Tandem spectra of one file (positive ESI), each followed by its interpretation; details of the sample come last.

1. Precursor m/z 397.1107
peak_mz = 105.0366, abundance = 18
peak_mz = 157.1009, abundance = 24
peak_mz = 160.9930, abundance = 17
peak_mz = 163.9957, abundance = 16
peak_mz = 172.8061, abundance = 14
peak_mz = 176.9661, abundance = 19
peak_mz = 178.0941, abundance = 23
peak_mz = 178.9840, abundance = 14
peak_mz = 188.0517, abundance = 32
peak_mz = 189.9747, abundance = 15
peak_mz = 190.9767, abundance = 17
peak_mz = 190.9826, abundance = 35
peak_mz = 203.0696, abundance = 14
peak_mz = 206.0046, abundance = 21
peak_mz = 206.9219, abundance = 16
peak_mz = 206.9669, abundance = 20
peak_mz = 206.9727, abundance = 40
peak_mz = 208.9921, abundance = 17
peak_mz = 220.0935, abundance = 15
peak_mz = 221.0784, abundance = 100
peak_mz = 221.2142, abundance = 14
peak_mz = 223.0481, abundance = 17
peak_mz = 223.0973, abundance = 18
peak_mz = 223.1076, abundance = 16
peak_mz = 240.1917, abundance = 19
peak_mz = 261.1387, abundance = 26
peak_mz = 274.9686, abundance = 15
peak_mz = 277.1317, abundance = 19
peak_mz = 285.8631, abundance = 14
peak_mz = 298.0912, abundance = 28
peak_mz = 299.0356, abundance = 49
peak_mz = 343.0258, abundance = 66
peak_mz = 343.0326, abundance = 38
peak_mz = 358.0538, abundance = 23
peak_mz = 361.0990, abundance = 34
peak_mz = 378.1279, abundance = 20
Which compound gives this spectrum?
No confident match or formula. It comes off at 175 s. Energy setting: 15.

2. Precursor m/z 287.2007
peak_mz = 105.0704, abundance = 67, assignment = C8H9+
peak_mz = 106.0743, abundance = 22
peak_mz = 115.0564, abundance = 14
peak_mz = 117.0708, abundance = 24, assignment = C9H9+
peak_mz = 119.0859, abundance = 51, assignment = C9H11+
peak_mz = 128.0608, abundance = 16
peak_mz = 129.0693, abundance = 43, assignment = C10H9+
peak_mz = 131.0849, abundance = 80, assignment = C10H11+
peak_mz = 133.1027, abundance = 63, assignment = C10H13+
peak_mz = 135.0439, abundance = 20, assignment = C8H7O2+
peak_mz = 143.0801, abundance = 17
peak_mz = 143.0845, abundance = 52, assignment = C11H11+
peak_mz = 144.0780, abundance = 16
peak_mz = 144.0907, abundance = 17
peak_mz = 145.0924, abundance = 15
peak_mz = 145.1031, abundance = 84
peak_mz = 147.1192, abundance = 35
peak_mz = 151.0515, abundance = 15
peak_mz = 157.1024, abundance = 75, assignment = C12H13+
peak_mz = 159.1165, abundance = 100, assignment = C12H15+
peak_mz = 160.1214, abundance = 33
peak_mz = 165.0738, abundance = 15
peak_mz = 169.1015, abundance = 29, assignment = C13H13+
peak_mz = 170.1069, abundance = 18
peak_mz = 171.1105, abundance = 19
peak_mz = 171.1209, abundance = 15
peak_mz = 184.1251, abundance = 18
peak_mz = 185.1343, abundance = 53
peak_mz = 187.1119, abundance = 34, assignment = C13H15O+
peak_mz = 217.1239, abundance = 18, assignment = C14H17O2+ loss of C5H10
peak_mz = 231.1464, abundance = 35
peak_mz = 241.1977, abundance = 88
peak_mz = 242.2000, abundance = 20
peak_mz = 270.1900, abundance = 15
peak_mz = 275.0391, abundance = 16
peak_mz = 287.2035, abundance = 63, assignment = C19H27O2+ precursor
What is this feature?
The ion is C19H27O2+. It comes off at 187 s. Energy setting: 15.

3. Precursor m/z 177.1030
peak_mz = 103.0538, abundance = 1, assignment = C8H7+ loss of C2H6N2O
peak_mz = 106.0665, abundance = 1, assignment = C7H8N+ loss of C3H5NO
peak_mz = 117.0573, abundance = 7
peak_mz = 118.0658, abundance = 9, assignment = C8H8N+ loss of C2H5NO
peak_mz = 119.0736, abundance = 1
peak_mz = 120.0810, abundance = 6, assignment = C8H10N+ loss of C2H3NO
peak_mz = 121.0835, abundance = 1
peak_mz = 121.0884, abundance = 1
peak_mz = 126.0562, abundance = 1
peak_mz = 130.0647, abundance = 5, assignment = C9H8N+ loss of CH5NO
peak_mz = 131.0720, abundance = 1
peak_mz = 132.0814, abundance = 3, assignment = C9H10N+ loss of CH3NO
peak_mz = 133.0780, abundance = 1
peak_mz = 134.0605, abundance = 1, assignment = C8H8NO+ loss of C2H5N
peak_mz = 146.0611, abundance = 16, assignment = C9H8NO+ loss of CH5N
peak_mz = 147.0667, abundance = 1
peak_mz = 149.0706, abundance = 3, assignment = C8H9N2O+ loss of C2H4
peak_mz = 149.9745, abundance = 1
peak_mz = 159.0915, abundance = 1, assignment = C10H11N2+ loss of H2O
peak_mz = 177.1025, abundance = 100, assignment = C10H13N2O+ precursor
What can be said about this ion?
Likely formula C10H12N2O ([M+H]+, ion C10H13N2O+). Likely class: Pyridines and derivatives. It comes off at 88 s. Energy setting: 15.
Possible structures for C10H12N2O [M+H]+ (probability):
- cotinine, CN1C(=O)CCC1c1cccnc1: 0.21
- not listed: 0.79

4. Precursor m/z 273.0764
peak_mz = 106.9886, abundance = 4
peak_mz = 119.0495, abundance = 12, assignment = C8H7O+
peak_mz = 121.9772, abundance = 4
peak_mz = 122.0714, abundance = 4
peak_mz = 122.1051, abundance = 3
peak_mz = 122.9373, abundance = 3
peak_mz = 132.9021, abundance = 5
peak_mz = 132.9067, abundance = 3
peak_mz = 141.0712, abundance = 4
peak_mz = 144.0986, abundance = 5
peak_mz = 147.0446, abundance = 24, assignment = C9H7O2+
peak_mz = 151.1644, abundance = 3
peak_mz = 152.9126, abundance = 4
peak_mz = 153.0191, abundance = 100, assignment = C7H5O4+
peak_mz = 154.0244, abundance = 23
peak_mz = 155.8591, abundance = 8
peak_mz = 155.8652, abundance = 3
peak_mz = 161.0968, abundance = 3
peak_mz = 172.8699, abundance = 5
peak_mz = 179.0364, abundance = 6
peak_mz = 180.0830, abundance = 8
peak_mz = 187.0789, abundance = 4
peak_mz = 188.1686, abundance = 3
peak_mz = 190.1128, abundance = 5
peak_mz = 190.8795, abundance = 3
peak_mz = 198.0775, abundance = 4
peak_mz = 209.9974, abundance = 3
peak_mz = 211.9752, abundance = 5
peak_mz = 229.1207, abundance = 5
peak_mz = 230.8497, abundance = 3
peak_mz = 231.0149, abundance = 6
peak_mz = 231.0936, abundance = 5
peak_mz = 258.1153, abundance = 4
peak_mz = 262.0535, abundance = 3
peak_mz = 262.8689, abundance = 5
peak_mz = 273.0750, abundance = 10, assignment = C15H13O5+ precursor
Annotation?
The ion is C15H13O5+. Likely class: Flavonoids. It comes off at 226 s. Energy setting: 15.

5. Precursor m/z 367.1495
peak_mz = 118.0632, abundance = 13
peak_mz = 129.0721, abundance = 29
peak_mz = 130.0650, abundance = 22, assignment = C9H8N+
peak_mz = 132.0818, abundance = 27, assignment = C9H10N+
peak_mz = 143.0734, abundance = 25
peak_mz = 144.0812, abundance = 68, assignment = C10H10N+
peak_mz = 146.0611, abundance = 25, assignment = C9H8NO+
peak_mz = 154.0646, abundance = 25, assignment = C11H8N+
peak_mz = 156.0817, abundance = 100, assignment = C11H10N+
peak_mz = 157.0841, abundance = 18
peak_mz = 158.0968, abundance = 21, assignment = C11H12N+
peak_mz = 160.0755, abundance = 15, assignment = C10H10NO+
peak_mz = 166.0645, abundance = 18, assignment = C12H8N+
peak_mz = 167.0733, abundance = 22
peak_mz = 168.0811, abundance = 60, assignment = C12H10N+
peak_mz = 170.0609, abundance = 93, assignment = C11H8NO+
peak_mz = 171.0630, abundance = 12
peak_mz = 182.0598, abundance = 41, assignment = C12H8NO+
peak_mz = 184.0773, abundance = 97, assignment = C12H10NO+
peak_mz = 185.0822, abundance = 26
peak_mz = 188.0713, abundance = 29, assignment = C11H10NO2+
peak_mz = 190.0882, abundance = 20
peak_mz = 191.0816, abundance = 32, assignment = C10H11N2O2+
peak_mz = 193.0499, abundance = 17, assignment = C10H9O4+
peak_mz = 193.0964, abundance = 16, assignment = C10H13N2O2+
peak_mz = 194.1205, abundance = 24
peak_mz = 196.0763, abundance = 15, assignment = C13H10NO+
peak_mz = 202.0867, abundance = 35, assignment = C12H12NO2+
peak_mz = 212.0723, abundance = 23
peak_mz = 229.0970, abundance = 34, assignment = C13H13N2O2+
peak_mz = 230.0788, abundance = 30
peak_mz = 230.0845, abundance = 32
peak_mz = 230.1023, abundance = 19, assignment = C10H16NO5+
peak_mz = 231.0860, abundance = 15
peak_mz = 247.1075, abundance = 14, assignment = C13H15N2O3+
peak_mz = 332.1129, abundance = 24, assignment = C17H18NO6+ loss of H2O + NH3
What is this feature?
The ion is C17H23N2O7+. It comes off at 106 s. Energy setting: 15.

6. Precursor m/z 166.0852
peak_mz = 100.0776, abundance = 4
peak_mz = 103.0549, abundance = 41, assignment = C8H7+ loss of CH5NO2
peak_mz = 108.0425, abundance = 9
peak_mz = 108.0789, abundance = 4
peak_mz = 110.0563, abundance = 3
peak_mz = 120.0454, abundance = 4, assignment = C7H6NO+ loss of C2H6O
peak_mz = 120.0807, abundance = 100, assignment = C8H10N+ loss of CH2O2
peak_mz = 121.0881, abundance = 6
peak_mz = 123.0657, abundance = 3
peak_mz = 124.0473, abundance = 8
peak_mz = 124.0523, abundance = 34
peak_mz = 124.0892, abundance = 7
peak_mz = 125.0224, abundance = 4
peak_mz = 125.0546, abundance = 4
peak_mz = 125.0716, abundance = 7
peak_mz = 133.0764, abundance = 7
peak_mz = 133.0806, abundance = 2
peak_mz = 134.0636, abundance = 3
peak_mz = 135.0345, abundance = 22
peak_mz = 135.0548, abundance = 4
peak_mz = 148.0397, abundance = 31
peak_mz = 149.0436, abundance = 5
peak_mz = 150.0274, abundance = 20
peak_mz = 150.0916, abundance = 3
peak_mz = 151.0623, abundance = 3
peak_mz = 166.0820, abundance = 12
peak_mz = 166.0875, abundance = 6, assignment = C9H12NO2+ precursor
What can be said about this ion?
The ion is C9H12NO2+. It comes off at 93 s. Energy setting: 15.
Possible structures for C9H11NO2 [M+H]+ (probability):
- Phenylalanine, NC(Cc1ccccc1)C(=O)O: 0.21
- not listed: 0.79

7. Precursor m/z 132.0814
peak_mz = 103.0571, abundance = 27
peak_mz = 108.0449, abundance = 9
peak_mz = 115.0546, abundance = 60, assignment = C9H7+ loss of NH3
peak_mz = 117.0573, abundance = 100
peak_mz = 117.9576, abundance = 13
peak_mz = 118.0674, abundance = 14
peak_mz = 129.9396, abundance = 10
peak_mz = 130.0658, abundance = 78
peak_mz = 132.0819, abundance = 63, assignment = C9H10N+ precursor
Best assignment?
The ion is C9H10N+. It comes off at 84 s. Energy setting: 15.

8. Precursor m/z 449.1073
peak_mz = 103.0553, abundance = 3
peak_mz = 111.0068, abundance = 2
peak_mz = 119.0499, abundance = 6, assignment = C8H7O+
peak_mz = 120.0825, abundance = 3
peak_mz = 131.0510, abundance = 3
peak_mz = 137.0637, abundance = 2
peak_mz = 147.0448, abundance = 30, assignment = C9H7O2+
peak_mz = 147.0705, abundance = 2
peak_mz = 148.0502, abundance = 2
peak_mz = 153.0188, abundance = 65, assignment = C7H5O4+
peak_mz = 154.0186, abundance = 7
peak_mz = 160.0765, abundance = 3
peak_mz = 175.0380, abundance = 2
peak_mz = 194.0283, abundance = 2
peak_mz = 200.0403, abundance = 2
peak_mz = 216.0094, abundance = 2
peak_mz = 231.0369, abundance = 2
peak_mz = 254.0262, abundance = 2
peak_mz = 273.0753, abundance = 100, assignment = C15H13O5+
peak_mz = 273.1097, abundance = 38
peak_mz = 273.7165, abundance = 2
peak_mz = 274.0773, abundance = 9
peak_mz = 274.0832, abundance = 15
peak_mz = 274.1128, abundance = 13
peak_mz = 275.0011, abundance = 2
peak_mz = 275.1123, abundance = 5
peak_mz = 276.1671, abundance = 2
peak_mz = 282.0944, abundance = 2
peak_mz = 287.9816, abundance = 2
peak_mz = 313.1223, abundance = 2
peak_mz = 324.2280, abundance = 2
peak_mz = 336.0861, abundance = 2
peak_mz = 351.3758, abundance = 2
peak_mz = 359.7782, abundance = 3
peak_mz = 386.1424, abundance = 2
peak_mz = 409.1057, abundance = 2
Identity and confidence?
The ion is C21H21O11+. Likely class: Flavonoids. It comes off at 227 s. Energy setting: 15.

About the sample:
Mass spectrometer: Waters SYNAPT G2-S
